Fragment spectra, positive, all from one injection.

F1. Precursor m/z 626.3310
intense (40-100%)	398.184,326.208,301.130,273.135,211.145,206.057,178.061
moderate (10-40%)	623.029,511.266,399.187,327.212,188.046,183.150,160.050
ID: C31H44N7O7+; most likely C31H43N7O7 as [M+H]+. No structure assigned. Class: Carboxylic acids and derivatives. Estimated probability 0.96. tR 186 s.
Fragment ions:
  m/z 160.050 C8H6N3O+
  m/z 178.061 C8H8N3O2+
  m/z 188.046 C9H6N3O2+
  m/z 301.130 C15H17N4O3+
  m/z 326.208 C17H24N7+
  m/z 398.184 C22H26N2O5+•

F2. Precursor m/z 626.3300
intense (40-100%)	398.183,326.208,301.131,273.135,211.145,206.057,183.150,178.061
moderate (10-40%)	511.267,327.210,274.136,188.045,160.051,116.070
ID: C31H44N7O7+; most likely C31H43N7O7 as [M+H]+. No structure assigned. Estimated probability 0.96. tR 188 s.
Fragment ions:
  m/z 116.070 C5H10NO2+
  m/z 160.051 C8H6N3O+
  m/z 178.061 C8H8N3O2+
  m/z 183.150 C10H19N2O+
  m/z 188.045 C9H6N3O2+
  m/z 211.145 C11H19N2O2+

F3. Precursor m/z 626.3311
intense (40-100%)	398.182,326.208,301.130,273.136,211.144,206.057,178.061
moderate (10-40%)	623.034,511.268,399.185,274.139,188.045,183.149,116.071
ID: C31H44N7O7+; most likely C31H43N7O7 as [M+H]+. No structure assigned. Estimated probability 0.96. tR 189 s.
Fragment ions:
  m/z 116.071 C5H10NO2+
  m/z 178.061 C8H8N3O2+
  m/z 183.149 C10H19N2O+
  m/z 188.045 C9H6N3O2+
  m/z 211.144 C11H19N2O2+
  m/z 273.136 C16H19NO3+•
  m/z 301.130 C15H17N4O3+
  m/z 398.182 C20H24N5O4+

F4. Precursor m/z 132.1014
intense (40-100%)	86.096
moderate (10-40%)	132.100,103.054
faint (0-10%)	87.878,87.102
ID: C6H14NO2+; most likely C6H13NO2 as [M+H]+. No structure assigned. Class: Carboxylic acids and derivatives. Estimated probability 0.98. tR 258 s.
Fragment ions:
  m/z 86.096 C5H12N+ loss of CH2O2
  m/z 132.100 C6H14NO2+ (precursor)
Candidates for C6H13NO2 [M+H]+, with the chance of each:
  2-(propylamino)propanoic acid, CCCNC(C)C(=O)O, p=0.10
  Leucine, CC(C)CC(N)C(=O)O, p=0.09
  not listed, p=0.81

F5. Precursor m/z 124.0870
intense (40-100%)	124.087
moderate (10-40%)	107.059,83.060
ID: Composition C6H10N3+; not identified further. Estimated probability 1.00. tR 317 s.
Fragment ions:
  m/z 83.060 C4H7N2+ loss of C2H3N
  m/z 107.059 C6H7N2+ loss of NH3
  m/z 124.087 C6H10N3+ (precursor)

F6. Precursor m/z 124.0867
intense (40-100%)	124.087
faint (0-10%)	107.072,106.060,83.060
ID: Composition C6H10N3+; not identified further. Estimated probability 0.96. tR 376 s.
Fragment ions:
  m/z 83.060 C4H7N2+ loss of C2H3N
  m/z 124.087 C6H10N3+ (precursor)

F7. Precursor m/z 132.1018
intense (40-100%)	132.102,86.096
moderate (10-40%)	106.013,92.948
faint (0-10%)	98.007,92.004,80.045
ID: C6H14NO2+; most likely C6H13NO2 as [M+H]+. No structure assigned. Class: Carboxylic acids and derivatives. Estimated probability 0.99. tR 420 s.
Fragment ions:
  m/z 86.096 C5H12N+ loss of CH2O2
  m/z 132.102 C6H14NO2+ (precursor)
Candidates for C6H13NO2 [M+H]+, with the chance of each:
  Isoleucine, CCC(C)C(N)C(=O)O, p=0.20
  Leucine, CC(C)CC(N)C(=O)O, p=0.05
  not listed, p=0.75

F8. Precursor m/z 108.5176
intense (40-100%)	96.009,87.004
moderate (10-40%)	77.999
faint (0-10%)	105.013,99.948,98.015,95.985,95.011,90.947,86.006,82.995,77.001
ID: No annotation. tR 605 s.

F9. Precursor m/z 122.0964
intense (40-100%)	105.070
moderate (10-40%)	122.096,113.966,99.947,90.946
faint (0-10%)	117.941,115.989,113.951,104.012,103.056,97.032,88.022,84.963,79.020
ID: Composition C8H12N+; not identified further. Class: Benzene and substituted derivatives. Estimated probability 0.98. tR 617 s.
Fragment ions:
  m/z 105.070 C8H9+ loss of NH3
  m/z 122.096 C8H12N+ (precursor)

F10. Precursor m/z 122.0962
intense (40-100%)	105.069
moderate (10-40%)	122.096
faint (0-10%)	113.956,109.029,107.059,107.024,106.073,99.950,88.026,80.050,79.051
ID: Composition C8H12N+; not identified further. Class: Benzene and substituted derivatives. Estimated probability 1.00. tR 679 s.
Fragment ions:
  m/z 105.069 C8H9+ loss of NH3
  m/z 122.096 C8H12N+ (precursor)

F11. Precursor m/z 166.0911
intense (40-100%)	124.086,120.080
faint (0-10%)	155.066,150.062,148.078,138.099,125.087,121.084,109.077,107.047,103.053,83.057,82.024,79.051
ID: Unassigned. tR 702 s.

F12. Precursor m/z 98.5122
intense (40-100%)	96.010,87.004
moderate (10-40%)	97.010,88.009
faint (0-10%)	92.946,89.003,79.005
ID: No confident match or formula. tR 735 s.

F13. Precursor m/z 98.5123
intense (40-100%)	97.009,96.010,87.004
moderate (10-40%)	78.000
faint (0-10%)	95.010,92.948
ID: No confident match or formula. tR 736 s.

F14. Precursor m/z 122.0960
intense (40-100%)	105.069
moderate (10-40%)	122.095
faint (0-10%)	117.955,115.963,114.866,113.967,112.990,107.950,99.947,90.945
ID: Composition C8H12N+; not identified further. Estimated probability 0.98. tR 753 s.
Fragment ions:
  m/z 105.069 C8H9+ loss of NH3
  m/z 122.095 C8H12N+ (precursor)

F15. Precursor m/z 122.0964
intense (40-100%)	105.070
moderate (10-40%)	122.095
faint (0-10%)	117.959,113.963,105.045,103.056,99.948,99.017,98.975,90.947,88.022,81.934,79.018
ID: Composition C8H12N+; not identified further. Estimated probability 0.98. tR 754 s.
Fragment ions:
  m/z 105.070 C8H9+ loss of NH3
  m/z 122.095 C8H12N+ (precursor)

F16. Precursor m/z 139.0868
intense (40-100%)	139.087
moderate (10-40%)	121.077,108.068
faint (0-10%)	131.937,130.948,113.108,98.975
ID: C7H11N2O+; most likely C7H10N2O as [M+H]+. No structure assigned. Estimated probability 0.95. tR 762 s.
Fragment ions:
  m/z 108.068 C6H8N2+•
  m/z 121.077 C7H9N2+ loss of H2O
  m/z 139.087 C7H11N2O+ (precursor)
Candidates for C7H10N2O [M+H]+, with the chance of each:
  5,6-diaminobicyclo[2.2.1]hepta-2,4-dien-1-ol, NC1=C2C=CC(O)(C2)C1N, p=0.14
  2-(2-methylidene-1H-pyrazin-3-yl)ethanol, C=C1NC=CN=C1CCO, p=0.06
  2-(6-amino-3-pyridinyl)ethanol, Nc1ccc(CCO)cn1, p=0.05
  not listed, p=0.75

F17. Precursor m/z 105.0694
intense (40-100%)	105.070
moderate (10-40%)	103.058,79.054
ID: Composition C8H9+; not identified further. Estimated probability 1.00. tR 775 s.
Fragment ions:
  m/z 79.054 C6H7+ loss of C2H2
  m/z 105.070 C8H9+ (precursor)
Candidates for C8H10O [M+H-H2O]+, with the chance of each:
  1-Phenylethanol, CC(O)c1ccccc1, p=0.26
  1-ethenylcyclohexa-2,4-dien-1-ol, C=CC1(O)C=CC=CC1, p=0.04
  not listed, p=0.70

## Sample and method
Source: Escherichia coli
Mass spectrometer: maXis 4G
Preparation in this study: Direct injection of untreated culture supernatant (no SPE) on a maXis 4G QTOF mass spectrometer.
Material: culture supernatant
Setting: American Gut bloom isolates
Extract: untreated, no SPE
Method: direct injection, maXis 4G
Study: AMG Bloom Attack untreated supernatant
Keywords: bloom, bacteria, cultures
